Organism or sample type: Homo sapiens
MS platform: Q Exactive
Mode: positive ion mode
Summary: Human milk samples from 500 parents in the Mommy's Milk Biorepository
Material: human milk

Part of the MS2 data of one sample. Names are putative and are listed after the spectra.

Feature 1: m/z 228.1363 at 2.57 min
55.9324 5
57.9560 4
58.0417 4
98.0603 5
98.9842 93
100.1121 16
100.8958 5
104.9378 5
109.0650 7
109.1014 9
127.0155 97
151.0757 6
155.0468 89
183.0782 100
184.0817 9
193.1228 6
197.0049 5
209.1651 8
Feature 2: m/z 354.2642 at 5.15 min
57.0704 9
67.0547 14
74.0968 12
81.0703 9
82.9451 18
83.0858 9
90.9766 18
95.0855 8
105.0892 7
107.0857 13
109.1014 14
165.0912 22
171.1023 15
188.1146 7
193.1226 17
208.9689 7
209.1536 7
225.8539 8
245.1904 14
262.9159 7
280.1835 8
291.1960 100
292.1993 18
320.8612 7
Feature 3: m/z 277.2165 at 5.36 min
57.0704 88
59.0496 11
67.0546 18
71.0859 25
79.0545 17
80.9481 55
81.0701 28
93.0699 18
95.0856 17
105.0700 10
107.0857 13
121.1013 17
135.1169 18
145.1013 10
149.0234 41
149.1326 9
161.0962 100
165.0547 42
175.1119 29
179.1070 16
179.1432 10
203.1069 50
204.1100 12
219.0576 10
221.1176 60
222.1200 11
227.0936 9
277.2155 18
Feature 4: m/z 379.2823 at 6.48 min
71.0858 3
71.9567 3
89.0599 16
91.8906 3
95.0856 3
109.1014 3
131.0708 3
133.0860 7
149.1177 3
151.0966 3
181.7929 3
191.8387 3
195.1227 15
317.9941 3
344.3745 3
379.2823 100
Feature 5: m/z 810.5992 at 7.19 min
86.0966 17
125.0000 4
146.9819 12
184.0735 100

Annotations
1 (228.1363): Likely formula C8H19O4P ([M+NH4]+, ion C8H23NO4P+). Likely class: Organic phosphoric acids and derivatives.
Assigned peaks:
  m/z 98.9842 H4O4P+ loss of C8H19N
  m/z 109.0650 C7H9O+ loss of CH14NO3P
  m/z 109.1014 C8H13+ loss of H10NO4P
  m/z 127.0155 C2H8O4P+ loss of C6H15N
  m/z 155.0468 C4H12O4P+ loss of C4H11N
  m/z 183.0782 C6H16O4P+ loss of C2H7N
Chance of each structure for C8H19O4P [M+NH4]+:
  butyl diethyl phosphate, CCCCOP(=O)(OCC)OCC, p=40%
  diethyl 2-methylpropyl phosphate, CCOP(=O)(OCC)OCC(C)C, p=3%
  something else, p=57%
2 (354.2642): Likely formula C20H32O4 ([M+NH4]+, ion C20H36NO4+). Likely class: Fatty Acyls.
Assigned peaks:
  m/z 57.0704 C4H9+
  m/z 67.0547 C5H7+
  m/z 81.0703 C6H9+
  m/z 83.0858 C6H11+
  m/z 95.0855 C7H11+
  m/z 107.0857 C8H11+
  m/z 109.1014 C8H13+
  m/z 165.0912 C10H13O2+ loss of C10H23NO2
  m/z 171.1023 C9H15O3+ loss of C11H21NO
  m/z 193.1226 C12H17O2+ loss of C8H19NO2
  m/z 209.1536 C13H21O2+ loss of C7H15NO2
  m/z 245.1904 C17H25O+ loss of C3H11NO3
  m/z 291.1960 C18H27O3+ loss of C2H9NO
3 (277.2165): Ion formula C18H29O2+; adduct and structure open.
Assigned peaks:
  m/z 57.0704 C4H9+
  m/z 59.0496 C3H7O+
  m/z 67.0546 C5H7+
  m/z 71.0859 C5H11+
  m/z 79.0545 C6H7+ loss of C12H22O2
  m/z 81.0701 C6H9+ loss of C12H20O2
  m/z 93.0699 C7H9+ loss of C11H20O2
  m/z 95.0856 C7H11+ loss of C11H18O2
  m/z 105.0700 C8H9+ loss of C10H20O2
  m/z 107.0857 C8H11+ loss of C10H18O2
  m/z 121.1013 C9H13+ loss of C9H16O2
  m/z 135.1169 C10H15+ loss of C8H14O2
  m/z 145.1013 C11H13+ loss of C7H16O2
  m/z 149.1326 C11H17+ loss of C7H12O2
  m/z 161.0962 C11H13O+ loss of C7H16O
  m/z 175.1119 C12H15O+ loss of C6H14O
  m/z 179.1070 C11H15O2+ loss of C7H14
  m/z 179.1432 C12H19O+ loss of C6H10O
  m/z 277.2155 precursor
4 (379.2823): Likely formula C21H40O4 ([M+Na]+, ion C21H40NaO4+).
Assigned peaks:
  m/z 71.0858 C5H11+
  m/z 95.0856 C7H11+
  m/z 109.1014 C8H13+
  m/z 131.0708 C6H11O3+
  m/z 149.1177 C7H17O3+
  m/z 151.0966 C6H15O4+
  m/z 379.2823 precursor
5 (810.5992): Likely formula C46H84NO8P ([M+H]+, ion C46H85NO8P+). Likely class: Glycerophospholipids.
Assigned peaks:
  m/z 86.0966 C5H12N+
  m/z 125.0000 C2H6O4P+
  m/z 184.0735 C5H15NO4P+
